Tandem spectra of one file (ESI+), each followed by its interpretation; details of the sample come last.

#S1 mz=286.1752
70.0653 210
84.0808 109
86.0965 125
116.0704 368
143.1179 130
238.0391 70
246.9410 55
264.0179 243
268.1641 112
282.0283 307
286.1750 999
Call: Likely formula C13H23N3O4 ([M+H]+, ion C13H24N3O4+). RT = 104 s.
Annotated peaks: m/z 286.1750 C13H24N3O4+ precursor; m/z 268.1641 C13H22N3O3+ (H2O lost); m/z 143.1179 C7H15N2O+ (C6H9NO3 lost); m/z 116.0704 C5H10NO2+ (C8H14N2O2 lost); m/z 86.0965 C5H12N+; m/z 84.0808 C5H10N+; m/z 70.0653 C4H8N+
Candidates for C13H23N3O4 [M+H]+, with the chance of each: CC(C)CC(N)C(=O)NCC(=O)N1CCCC1C(=O)O, p=0.06; Ile-Gly-Pro, CCC(C)C(N)C(=O)NCC(=O)N1CCCC1C(=O)O, p=0.04; other, p=0.90

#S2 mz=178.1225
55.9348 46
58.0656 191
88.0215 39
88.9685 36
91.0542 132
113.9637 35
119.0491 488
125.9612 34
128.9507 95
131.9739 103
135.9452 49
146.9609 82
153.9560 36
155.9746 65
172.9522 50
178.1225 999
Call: Composition C11H16NO+; not identified further. RT = 116 s.
Annotated peaks: m/z 178.1225 C11H16NO+ precursor; m/z 119.0491 C8H7O+ (C3H9N lost); m/z 91.0542 C7H7+ (C4H9NO lost); m/z 58.0656 C3H8N+ (C8H8O lost)
Candidates for C11H16NO [M]+, with the chance of each: (2-formylphenyl)methyl-trimethylazanium, C[N+](C)(C)Cc1ccccc1C=O, p=0.30; (3-formylphenyl)methyl-trimethylazanium, C[N+](C)(C)Cc1cccc(C=O)c1, p=0.27; trimethyl(phenacyl)azanium, C[N+](C)(C)CC(=O)c1ccccc1, p=0.10; (4-formylphenyl)methyl-trimethylazanium, C[N+](C)(C)Cc1ccc(C=O)cc1, p=0.08; other, p=0.25

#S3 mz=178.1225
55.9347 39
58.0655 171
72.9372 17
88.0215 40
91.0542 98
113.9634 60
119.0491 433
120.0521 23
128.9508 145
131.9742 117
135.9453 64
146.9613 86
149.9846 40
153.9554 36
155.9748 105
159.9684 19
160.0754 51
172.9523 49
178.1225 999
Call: Composition C11H16NO+; not identified further. RT = 105 s.
Annotated peaks: m/z 178.1225 C11H16NO+ precursor; m/z 119.0491 C8H7O+ (C3H9N lost); m/z 91.0542 C7H7+ (C4H9NO lost); m/z 58.0655 C3H8N+ (C8H8O lost)
Candidates for C11H16NO [M]+, with the chance of each: (2-formylphenyl)methyl-trimethylazanium, C[N+](C)(C)Cc1ccccc1C=O, p=0.30; (3-formylphenyl)methyl-trimethylazanium, C[N+](C)(C)Cc1cccc(C=O)c1, p=0.27; trimethyl(phenacyl)azanium, C[N+](C)(C)CC(=O)c1ccccc1, p=0.10; (4-formylphenyl)methyl-trimethylazanium, C[N+](C)(C)Cc1ccc(C=O)cc1, p=0.08; other, p=0.25

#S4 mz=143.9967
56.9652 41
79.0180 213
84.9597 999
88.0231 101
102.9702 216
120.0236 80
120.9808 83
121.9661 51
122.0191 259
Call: No confident match or formula. RT = 120 s

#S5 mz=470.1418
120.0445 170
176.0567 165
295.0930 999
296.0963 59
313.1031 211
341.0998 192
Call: Likely formula C20H19N7O7 ([M+H]+, ion C20H20N7O7+). Class: Carboxylic acids and derivatives. RT = 100 s.
Annotated peaks: m/z 341.0998 C15H13N6O4+ (C5H7NO3 lost); m/z 176.0567 C7H6N5O+; m/z 120.0445 C7H6NO+
Candidates for C20H19N7O7 [M+H]+, with the chance of each: N=c1nc(O)c2nc(CN(C=O)c3ccc(C(=O)NC(CCC(=O)O)C(=O)O)cc3)cnc2[nH]1, p=0.45; other, p=0.55

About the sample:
Sample origin: Mus musculus
Mass spectrometer: Q Exactive
Preparation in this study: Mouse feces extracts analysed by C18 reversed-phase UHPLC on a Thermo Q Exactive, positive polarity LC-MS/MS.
This injection: medium: normal chow diet; genotype: wild type; material: feces
Project: SEED - Fpr1
Repository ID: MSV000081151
